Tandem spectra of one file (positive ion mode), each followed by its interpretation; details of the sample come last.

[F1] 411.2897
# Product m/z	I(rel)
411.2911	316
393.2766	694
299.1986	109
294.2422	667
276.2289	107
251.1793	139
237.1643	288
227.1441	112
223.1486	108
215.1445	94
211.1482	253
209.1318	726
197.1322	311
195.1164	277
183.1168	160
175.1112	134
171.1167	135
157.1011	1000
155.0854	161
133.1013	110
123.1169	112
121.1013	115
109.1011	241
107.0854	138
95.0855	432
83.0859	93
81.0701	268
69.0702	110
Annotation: Composition C27H39O3+; not identified further. RT = 287 s.
Annotated peaks: 411.2911 = precursor | 251.1793 = C19H23+ | 237.1643 = C18H21+ | 223.1486 = C17H19+ | 211.1482 = C16H19+ | 209.1318 = C16H17+ | 197.1322 = C15H17+ | 195.1164 = C15H15+ | 183.1168 = C14H15+ | 175.1112 = C12H15O+ | 171.1167 = C13H15+ | 157.1011 = C12H13+ | 155.0854 = C12H11+ | 133.1013 = C10H13+ | 123.1169 = C9H15+ | 121.1013 = C9H13+ | 109.1011 = C8H13+ | 107.0854 = C8H11+ | 95.0855 = C7H11+ | 83.0859 = C6H11+ | 81.0701 = C6H9+ | 69.0702 = C5H9+

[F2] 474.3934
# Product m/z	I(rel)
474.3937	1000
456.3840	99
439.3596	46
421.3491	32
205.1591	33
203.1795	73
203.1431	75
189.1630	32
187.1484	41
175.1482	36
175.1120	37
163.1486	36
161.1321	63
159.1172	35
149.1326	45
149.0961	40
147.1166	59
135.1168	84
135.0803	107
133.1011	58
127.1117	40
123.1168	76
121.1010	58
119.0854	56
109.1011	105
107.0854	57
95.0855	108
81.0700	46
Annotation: Composition C30H52NO3+; not identified further. RT = 288 s.
Annotated peaks: 474.3937 = precursor | 456.3840 = C30H50NO2+ | 205.1591 = C14H21O+ | 203.1795 = C15H23+ | 203.1431 = C14H19O+ | 189.1630 = C14H21+ | 187.1484 = C14H19+ | 175.1482 = C13H19+ | 175.1120 = C12H15O+ | 163.1486 = C12H19+ | 161.1321 = C12H17+ | 159.1172 = C12H15+ | 149.1326 = C11H17+ | 149.0961 = C10H13O+ | 147.1166 = C11H15+ | 135.1168 = C10H15+ | 135.0803 = C9H11O+ | 133.1011 = C10H13+ | 127.1117 = C8H15O+ | 123.1168 = C9H15+ | 121.1010 = C9H13+ | 119.0854 = C9H11+ | 109.1011 = C8H13+ | 107.0854 = C8H11+ | 95.0855 = C7H11+ | 81.0700 = C6H9+

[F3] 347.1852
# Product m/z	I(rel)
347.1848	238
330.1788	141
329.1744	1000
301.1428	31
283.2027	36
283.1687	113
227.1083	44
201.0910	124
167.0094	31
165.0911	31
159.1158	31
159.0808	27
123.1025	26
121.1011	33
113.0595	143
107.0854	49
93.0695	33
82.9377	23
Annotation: Ion C20H27O5+, likely [M+H]+ of C20H26O5; structure open. RT = 288 s.
Annotated peaks: 347.1848 = precursor | 329.1744 = C20H25O4+ | 283.1687 = C19H23O2+ | 201.0910 = C13H13O2+ | 113.0595 = C6H9O2+ | 107.0854 = C8H11+

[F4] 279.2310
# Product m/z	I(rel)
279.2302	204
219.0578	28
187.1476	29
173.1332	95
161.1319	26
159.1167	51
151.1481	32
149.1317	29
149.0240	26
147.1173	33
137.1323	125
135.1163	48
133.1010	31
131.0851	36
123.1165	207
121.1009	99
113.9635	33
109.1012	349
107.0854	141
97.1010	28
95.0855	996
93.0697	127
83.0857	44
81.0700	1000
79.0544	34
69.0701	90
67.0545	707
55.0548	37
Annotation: Composition C18H31O2+; not identified further. RT = 289 s.
Annotated peaks: 279.2302 = precursor | 137.1323 = C10H17+ | 135.1163 = C10H15+ | 123.1165 = C9H15+ | 121.1009 = C9H13+ | 109.1012 = C8H13+ | 107.0854 = C8H11+ | 95.0855 = C7H11+ | 93.0697 = C7H9+ | 83.0857 = C6H11+ | 81.0700 = C6H9+ | 69.0701 = C5H9+ | 67.0545 = C5H7+

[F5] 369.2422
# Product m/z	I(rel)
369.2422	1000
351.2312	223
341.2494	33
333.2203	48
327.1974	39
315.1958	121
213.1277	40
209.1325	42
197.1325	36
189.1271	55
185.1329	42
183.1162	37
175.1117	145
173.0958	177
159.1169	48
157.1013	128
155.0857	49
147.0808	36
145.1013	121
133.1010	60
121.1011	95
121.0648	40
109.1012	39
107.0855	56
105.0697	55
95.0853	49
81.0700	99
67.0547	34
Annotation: Composition C24H33O3+; not identified further. RT = 289 s.
Annotated peaks: 369.2422 = precursor | 351.2312 = C24H31O2+ | 333.2203 = C24H29O+ | 315.1958 = C20H27O3+ | 213.1277 = C15H17O+ | 209.1325 = C16H17+ | 197.1325 = C15H17+ | 189.1271 = C13H17O+ | 185.1329 = C14H17+ | 183.1162 = C14H15+ | 175.1117 = C12H15O+ | 173.0958 = C12H13O+ | 159.1169 = C12H15+ | 157.1013 = C12H13+ | 155.0857 = C12H11+ | 147.0808 = C10H11O+ | 145.1013 = C11H13+ | 133.1010 = C10H13+ | 121.1011 = C9H13+ | 121.0648 = C8H9O+ | 109.1012 = C8H13+ | 107.0855 = C8H11+ | 105.0697 = C8H9+ | 95.0853 = C7H11+ | 81.0700 = C6H9+ | 67.0547 = C5H7+

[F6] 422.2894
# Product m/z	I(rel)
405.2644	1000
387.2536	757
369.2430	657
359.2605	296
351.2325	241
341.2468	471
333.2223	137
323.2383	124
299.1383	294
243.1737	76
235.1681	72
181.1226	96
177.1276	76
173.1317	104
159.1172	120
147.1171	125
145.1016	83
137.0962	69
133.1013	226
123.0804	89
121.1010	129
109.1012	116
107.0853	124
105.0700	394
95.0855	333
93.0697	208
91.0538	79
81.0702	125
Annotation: Ion C24H40NO5+, likely [M+NH4]+ of C24H36O5; structure open. RT = 290 s.
Annotated peaks: 405.2644 = C24H37O5+ | 387.2536 = C24H35O4+ | 369.2430 = C24H33O3+ | 351.2325 = C24H31O2+ | 341.2468 = C23H33O2+ | 333.2223 = C24H29O+ | 243.1737 = C17H23O+ | 181.1226 = C11H17O2+ | 177.1276 = C12H17O+ | 173.1317 = C13H17+ | 159.1172 = C12H15+ | 147.1171 = C11H15+ | 145.1016 = C11H13+ | 137.0962 = C9H13O+ | 133.1013 = C10H13+ | 123.0804 = C8H11O+ | 121.1010 = C9H13+ | 109.1012 = C8H13+ | 107.0853 = C8H11+ | 105.0700 = C8H9+ | 95.0855 = C7H11+ | 93.0697 = C7H9+ | 91.0538 = C7H7+ | 81.0702 = C6H9+

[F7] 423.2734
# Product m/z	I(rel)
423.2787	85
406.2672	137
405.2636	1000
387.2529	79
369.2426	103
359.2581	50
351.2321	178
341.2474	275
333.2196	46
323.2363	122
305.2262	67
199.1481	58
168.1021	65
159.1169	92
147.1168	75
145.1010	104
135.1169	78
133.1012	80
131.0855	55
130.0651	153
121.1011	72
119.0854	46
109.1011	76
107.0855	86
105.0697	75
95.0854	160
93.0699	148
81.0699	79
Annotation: Ion C24H39O6+, likely [M+H]+ of C24H38O6; structure open. RT = 293 s.
Annotated peaks: 423.2787 = precursor | 405.2636 = C24H37O5+ | 387.2529 = C24H35O4+ | 369.2426 = C24H33O3+ | 359.2581 = C23H35O3+ | 351.2321 = C24H31O2+ | 341.2474 = C23H33O2+ | 323.2363 = C23H31O+ | 305.2262 = C23H29+ | 199.1481 = C15H19+ | 159.1169 = C12H15+ | 147.1168 = C11H15+ | 145.1010 = C11H13+ | 135.1169 = C10H15+ | 133.1012 = C10H13+ | 131.0855 = C10H11+ | 121.1011 = C9H13+ | 119.0854 = C9H11+ | 109.1011 = C8H13+ | 107.0855 = C8H11+ | 105.0697 = C8H9+ | 95.0854 = C7H11+ | 93.0699 = C7H9+ | 81.0699 = C6H9+

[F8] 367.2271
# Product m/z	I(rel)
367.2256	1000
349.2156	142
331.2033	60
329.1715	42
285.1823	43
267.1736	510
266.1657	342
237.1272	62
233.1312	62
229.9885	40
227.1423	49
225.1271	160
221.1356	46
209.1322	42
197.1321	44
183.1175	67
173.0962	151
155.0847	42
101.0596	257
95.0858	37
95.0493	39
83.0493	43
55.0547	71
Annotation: Tentative composition C24H31O3+. RT = 293 s.
Annotated peaks: 367.2256 = precursor | 349.2156 = C24H29O2+ | 267.1736 = C19H23O+ | 266.1657 = C19H22O+• | 237.1272 = C17H17O+ | 227.1423 = C16H19O+ | 225.1271 = C16H17O+ | 209.1322 = C16H17+ | 197.1321 = C15H17+ | 183.1175 = C14H15+ | 173.0962 = C12H13O+ | 155.0847 = C12H11+ | 101.0596 = C5H9O2+ | 95.0858 = C7H11+ | 95.0493 = C6H7O+ | 83.0493 = C5H7O+ | 55.0547 = C4H7+

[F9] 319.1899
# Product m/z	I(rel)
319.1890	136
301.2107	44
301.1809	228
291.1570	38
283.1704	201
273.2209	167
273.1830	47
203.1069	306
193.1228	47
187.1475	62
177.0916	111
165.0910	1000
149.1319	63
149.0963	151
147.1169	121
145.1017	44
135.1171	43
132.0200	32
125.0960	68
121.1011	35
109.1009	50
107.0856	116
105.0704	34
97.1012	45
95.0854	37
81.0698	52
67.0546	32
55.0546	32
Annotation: Composition C19H27O4+; not identified further. RT = 294 s.
Annotated peaks: 319.1890 = precursor | 301.1809 = C19H25O3+ | 283.1704 = C19H23O2+ | 203.1069 = C13H15O2+ | 193.1228 = C12H17O2+ | 187.1475 = C14H19+ | 177.0916 = C11H13O2+ | 165.0910 = C10H13O2+ | 149.1319 = C11H17+ | 149.0963 = C10H13O+ | 147.1169 = C11H15+ | 145.1017 = C11H13+ | 135.1171 = C10H15+ | 125.0960 = C8H13O+ | 109.1009 = C8H13+ | 107.0856 = C8H11+ | 97.1012 = C7H13+ | 81.0698 = C6H9+

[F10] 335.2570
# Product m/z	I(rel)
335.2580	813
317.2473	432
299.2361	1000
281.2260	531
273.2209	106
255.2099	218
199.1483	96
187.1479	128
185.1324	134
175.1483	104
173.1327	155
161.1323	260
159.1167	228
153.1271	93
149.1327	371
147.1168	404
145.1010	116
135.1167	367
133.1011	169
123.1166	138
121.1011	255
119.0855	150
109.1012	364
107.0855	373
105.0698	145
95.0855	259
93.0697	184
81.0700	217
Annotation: Formula C21H34O3, ion [M+H]+. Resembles 11-Keto-pregnanediol (C12(C)CCC(O)CC1CCC1C3CCC(C(C)O)C3(C)CC(=O)C12) but not peak for peak; possibly an isomer. RT = 294 s.
Annotated peaks: 335.2580 = precursor | 317.2473 = C21H33O2+ | 299.2361 = C21H31O+ | 281.2260 = C21H29+ | 255.2099 = C19H27+ | 187.1479 = C14H19+ | 175.1483 = C13H19+ | 173.1327 = C13H17+ | 161.1323 = C12H17+ | 159.1167 = C12H15+ | 149.1327 = C11H17+ | 147.1168 = C11H15+ | 145.1010 = C11H13+ | 135.1167 = C10H15+ | 133.1011 = C10H13+ | 123.1166 = C9H15+ | 121.1011 = C9H13+ | 119.0855 = C9H11+ | 109.1012 = C8H13+ | 107.0855 = C8H11+ | 105.0698 = C8H9+ | 95.0855 = C7H11+

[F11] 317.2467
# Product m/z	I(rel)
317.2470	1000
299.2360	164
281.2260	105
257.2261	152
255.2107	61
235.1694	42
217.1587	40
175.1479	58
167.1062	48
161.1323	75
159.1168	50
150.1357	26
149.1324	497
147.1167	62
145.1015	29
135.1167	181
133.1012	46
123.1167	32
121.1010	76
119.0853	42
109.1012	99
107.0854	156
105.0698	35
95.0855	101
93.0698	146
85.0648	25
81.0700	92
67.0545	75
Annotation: Composition C21H33O2+; not identified further. Likely class: Steroids and steroid derivatives. RT = 296 s.
Annotated peaks: 317.2470 = precursor | 299.2360 = C21H31O+ | 281.2260 = C21H29+ | 257.2261 = C19H29+ | 255.2107 = C19H27+ | 235.1694 = C15H23O2+ | 217.1587 = C15H21O+ | 175.1479 = C13H19+ | 167.1062 = C10H15O2+ | 161.1323 = C12H17+ | 159.1168 = C12H15+ | 149.1324 = C11H17+ | 147.1167 = C11H15+ | 145.1015 = C11H13+ | 135.1167 = C10H15+ | 133.1012 = C10H13+ | 123.1167 = C9H15+ | 121.1010 = C9H13+ | 119.0853 = C9H11+ | 109.1012 = C8H13+ | 107.0854 = C8H11+ | 105.0698 = C8H9+ | 95.0855 = C7H11+ | 93.0698 = C7H9+ | 85.0648 = C5H9O+ | 81.0700 = C6H9+ | 67.0545 = C5H7+

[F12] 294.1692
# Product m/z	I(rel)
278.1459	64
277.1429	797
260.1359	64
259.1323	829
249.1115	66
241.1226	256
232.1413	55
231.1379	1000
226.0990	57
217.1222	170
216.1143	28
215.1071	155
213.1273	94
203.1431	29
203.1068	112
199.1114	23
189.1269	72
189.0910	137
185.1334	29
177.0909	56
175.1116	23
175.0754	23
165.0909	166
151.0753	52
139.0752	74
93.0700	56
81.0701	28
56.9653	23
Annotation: Ion C16H24NO4+, likely [M+NH4]+ of C16H20O4; structure open. RT = 298 s.
Annotated peaks: 277.1429 = C16H21O4+ | 259.1323 = C16H19O3+ | 249.1115 = C14H17O4+ | 241.1226 = C16H17O2+ | 231.1379 = C15H19O2+ | 217.1222 = C14H17O2+ | 215.1071 = C14H15O2+ | 213.1273 = C15H17O+ | 203.1068 = C13H15O2+ | 189.1269 = C13H17O+ | 189.0910 = C12H13O2+ | 177.0909 = C11H13O2+ | 165.0909 = C10H13O2+ | 151.0753 = C9H11O2+ | 139.0752 = C8H11O2+ | 93.0700 = C7H9+
Ranked candidates for C16H20O4 [M+NH4]+: CC1=C(C)C(=O)C(CCC2(C)CCC(=O)O2)=C(C)C1=O, p=0.24 | CC(=CCC1=C(C)C(=O)C(C)=C(C)C1=O)CCC(=O)O, p=0.16 | none of these, p=0.60

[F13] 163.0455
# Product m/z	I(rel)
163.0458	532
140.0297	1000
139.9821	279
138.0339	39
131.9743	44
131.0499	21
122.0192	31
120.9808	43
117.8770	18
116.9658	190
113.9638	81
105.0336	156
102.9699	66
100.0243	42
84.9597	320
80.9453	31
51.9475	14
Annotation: No annotation. RT = 299 s

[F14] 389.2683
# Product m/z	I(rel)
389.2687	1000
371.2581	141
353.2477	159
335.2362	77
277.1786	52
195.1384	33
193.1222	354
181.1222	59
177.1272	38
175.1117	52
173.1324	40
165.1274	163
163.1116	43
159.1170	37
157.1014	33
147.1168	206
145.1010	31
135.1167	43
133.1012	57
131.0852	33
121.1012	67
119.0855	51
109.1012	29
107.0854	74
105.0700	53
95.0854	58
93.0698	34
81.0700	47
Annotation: Ion C24H37O4+, likely [M+H]+ of C24H36O4; structure open. Likely class: Steroids and steroid derivatives. RT = 300 s.
Annotated peaks: 389.2687 = precursor | 371.2581 = C24H35O3+ | 353.2477 = C24H33O2+ | 335.2362 = C24H31O+ | 277.1786 = C17H25O3+ | 195.1384 = C12H19O2+ | 193.1222 = C12H17O2+ | 181.1222 = C11H17O2+ | 177.1272 = C12H17O+ | 175.1117 = C12H15O+ | 173.1324 = C13H17+ | 165.1274 = C11H17O+ | 163.1116 = C11H15O+ | 159.1170 = C12H15+ | 157.1014 = C12H13+ | 147.1168 = C11H15+ | 145.1010 = C11H13+ | 135.1167 = C10H15+ | 133.1012 = C10H13+ | 131.0852 = C10H11+ | 121.1012 = C9H13+ | 119.0855 = C9H11+ | 109.1012 = C8H13+ | 107.0854 = C8H11+ | 105.0700 = C8H9+ | 95.0854 = C7H11+ | 93.0698 = C7H9+ | 81.0700 = C6H9+
Ranked candidates for C24H36O4 [M+H]+: 3beta-Hydroxy-11-oxo-5beta-chol-8-en-24-oic Acid, CC(CCC(=O)O)C1CCC2C3=C(C(=O)CC21C)C1(C)CCC(O)CC1CC3, p=0.18 | 3beta-Hydroxy-7-oxochol-5-en-24-oic Acid, CC(CCC(=O)O)C1CCC2C3C(=O)C=C4CC(O)CCC4(C)C3CCC12C, p=0.09 | 3,6-Diketocholanic acid, CC(CCC(=O)O)C1CCC2C3CC(=O)C4CC(=O)CCC4(C)C3CCC12C, p=0.04 | none of these, p=0.69

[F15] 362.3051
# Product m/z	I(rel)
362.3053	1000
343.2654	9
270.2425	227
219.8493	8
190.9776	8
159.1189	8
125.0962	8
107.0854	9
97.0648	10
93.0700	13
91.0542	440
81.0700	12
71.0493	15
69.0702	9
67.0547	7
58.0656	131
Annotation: Composition C23H40NO2+; not identified further. Likely class: Benzene and substituted derivatives. RT = 300 s.
Annotated peaks: 362.3053 = precursor | 270.2425 = C16H32NO2+ | 91.0542 = C7H7+ | 58.0656 = C3H8N+

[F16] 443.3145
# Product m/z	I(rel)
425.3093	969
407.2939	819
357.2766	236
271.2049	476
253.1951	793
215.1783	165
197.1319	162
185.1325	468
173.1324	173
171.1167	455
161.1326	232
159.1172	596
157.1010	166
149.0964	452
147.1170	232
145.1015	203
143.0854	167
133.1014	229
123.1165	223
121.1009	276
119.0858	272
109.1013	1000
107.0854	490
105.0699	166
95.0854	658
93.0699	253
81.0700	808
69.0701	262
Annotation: Composition C28H43O4+; not identified further. Likely class: Steroids and steroid derivatives. RT = 300 s.
Annotated peaks: 407.2939 = C28H39O2+ | 271.2049 = C19H27O+ | 253.1951 = C19H25+ | 215.1783 = C16H23+ | 197.1319 = C15H17+ | 185.1325 = C14H17+ | 173.1324 = C13H17+ | 171.1167 = C13H15+ | 161.1326 = C12H17+ | 159.1172 = C12H15+ | 157.1010 = C12H13+ | 149.0964 = C10H13O+ | 147.1170 = C11H15+ | 145.1015 = C11H13+ | 143.0854 = C11H11+ | 133.1014 = C10H13+ | 123.1165 = C9H15+ | 121.1009 = C9H13+ | 119.0858 = C9H11+ | 109.1013 = C8H13+ | 107.0854 = C8H11+ | 105.0699 = C8H9+ | 95.0854 = C7H11+ | 93.0699 = C7H9+ | 81.0700 = C6H9+ | 69.0701 = C5H9+

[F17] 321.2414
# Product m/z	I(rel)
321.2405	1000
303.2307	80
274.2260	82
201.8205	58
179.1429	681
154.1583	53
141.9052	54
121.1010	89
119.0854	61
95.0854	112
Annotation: Composition C20H33O3+; not identified further. RT = 301 s.
Annotated peaks: 321.2405 = precursor | 303.2307 = C20H31O2+ | 179.1429 = C12H19O+ | 121.1010 = C9H13+ | 119.0854 = C9H11+ | 95.0854 = C7H11+

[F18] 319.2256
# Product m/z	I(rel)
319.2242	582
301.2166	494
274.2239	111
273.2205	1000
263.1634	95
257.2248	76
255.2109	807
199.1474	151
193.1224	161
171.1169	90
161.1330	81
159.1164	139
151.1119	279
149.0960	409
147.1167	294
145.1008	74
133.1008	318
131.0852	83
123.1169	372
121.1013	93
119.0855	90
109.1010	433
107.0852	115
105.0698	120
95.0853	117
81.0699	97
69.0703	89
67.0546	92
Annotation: No annotation. RT = 301 s

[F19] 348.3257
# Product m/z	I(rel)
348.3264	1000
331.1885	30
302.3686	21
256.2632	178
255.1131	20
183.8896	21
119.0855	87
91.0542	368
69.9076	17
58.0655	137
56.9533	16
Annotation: Ion C23H42NO+, likely [M]+ of C23H42NO; structure open. RT = 301 s.
Annotated peaks: 348.3264 = precursor | 256.2632 = C16H34NO+ | 119.0855 = C9H11+ | 91.0542 = C7H7+ | 58.0655 = C3H8N+
Ranked candidates for C23H42NO [M]+: C[N+](C)(CCCCCCCCCCCCCCO)Cc1ccccc1 (in silico), p=0.18 | none of these, p=0.82

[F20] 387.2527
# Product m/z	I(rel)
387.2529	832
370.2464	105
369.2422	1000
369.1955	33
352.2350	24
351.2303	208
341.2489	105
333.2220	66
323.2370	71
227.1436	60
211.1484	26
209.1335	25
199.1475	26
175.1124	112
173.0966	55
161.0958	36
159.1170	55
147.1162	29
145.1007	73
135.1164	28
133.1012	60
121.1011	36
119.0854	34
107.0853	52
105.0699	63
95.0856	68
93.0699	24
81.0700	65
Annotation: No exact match. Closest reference: 12-Ketolithocholic acid, CC(CCC(=O)O)C1CCC2C3CCC4CC(O)CCC4(C)C3CC(=O)C12C ([M+H-H2O]+ 373.2737), shifted by +13.9793 (+O -H2). Ion formula C24H35O4+. Treat the relationship as a lead only. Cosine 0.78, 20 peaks. RT = 302 s.
Annotated peaks: 387.2529 = precursor | 369.2422 = C24H33O3+ | 351.2303 = C24H31O2+ | 333.2220 = C24H29O+ | 323.2370 = C23H31O+ | 227.1436 = C16H19O+ | 211.1484 = C16H19+ | 199.1475 = C15H19+ | 175.1124 = C12H15O+ | 173.0966 = C12H13O+ | 161.0958 = C11H13O+ | 159.1170 = C12H15+ | 147.1162 = C11H15+ | 145.1007 = C11H13+ | 133.1012 = C10H13+ | 121.1011 = C9H13+ | 119.0854 = C9H11+ | 107.0853 = C8H11+ | 95.0856 = C7H11+ | 81.0700 = C6H9+

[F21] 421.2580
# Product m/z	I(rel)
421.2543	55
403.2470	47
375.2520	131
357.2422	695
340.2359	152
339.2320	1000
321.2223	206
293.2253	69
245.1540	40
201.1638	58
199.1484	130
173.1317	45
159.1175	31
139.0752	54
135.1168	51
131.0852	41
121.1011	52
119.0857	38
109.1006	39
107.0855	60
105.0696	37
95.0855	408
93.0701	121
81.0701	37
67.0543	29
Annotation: Composition C24H37O6+; not identified further. Likely class: Steroids and steroid derivatives. RT = 303 s.
Annotated peaks: 421.2543 = precursor | 403.2470 = C24H35O5+ | 375.2520 = C23H35O4+ | 357.2422 = C23H33O3+ | 339.2320 = C23H31O2+ | 321.2223 = C23H29O+ | 293.2253 = C22H29+ | 201.1638 = C15H21+ | 199.1484 = C15H19+ | 173.1317 = C13H17+ | 139.0752 = C8H11O2+ | 135.1168 = C10H15+ | 131.0852 = C10H11+ | 121.1011 = C9H13+ | 107.0855 = C8H11+ | 95.0855 = C7H11+ | 93.0701 = C7H9+

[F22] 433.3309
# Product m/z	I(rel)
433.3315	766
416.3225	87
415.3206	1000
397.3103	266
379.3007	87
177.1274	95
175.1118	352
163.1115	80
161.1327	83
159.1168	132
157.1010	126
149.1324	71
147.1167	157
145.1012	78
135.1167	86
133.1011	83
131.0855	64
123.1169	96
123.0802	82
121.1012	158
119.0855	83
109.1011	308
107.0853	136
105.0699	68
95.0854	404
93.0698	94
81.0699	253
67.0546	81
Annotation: Level 3: related to the [M+H-H2O]+ ion of Deoxycholic acid, CC(CCC(=O)O)C1CCC2C3CCC4CC(O)CCC4(C)C3CC(O)C12C, with +C3H6O (+58.0419 Da). That gives C27H45O4+. The formula is firmer than the structure. RT = 303 s.
Annotated peaks: 433.3315 = precursor | 415.3206 = C27H43O3+ | 397.3103 = C27H41O2+ | 379.3007 = C27H39O+ | 177.1274 = C12H17O+ | 163.1115 = C11H15O+ | 161.1327 = C12H17+ | 159.1168 = C12H15+ | 157.1010 = C12H13+ | 149.1324 = C11H17+ | 147.1167 = C11H15+ | 145.1012 = C11H13+ | 135.1167 = C10H15+ | 133.1011 = C10H13+ | 131.0855 = C10H11+ | 123.1169 = C9H15+ | 121.1012 = C9H13+ | 119.0855 = C9H11+ | 109.1011 = C8H13+ | 107.0853 = C8H11+ | 105.0699 = C8H9+ | 95.0854 = C7H11+ | 93.0698 = C7H9+ | 81.0699 = C6H9+ | 67.0546 = C5H7+

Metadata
Species: Rattus norvegicus
MS platform: maXis
This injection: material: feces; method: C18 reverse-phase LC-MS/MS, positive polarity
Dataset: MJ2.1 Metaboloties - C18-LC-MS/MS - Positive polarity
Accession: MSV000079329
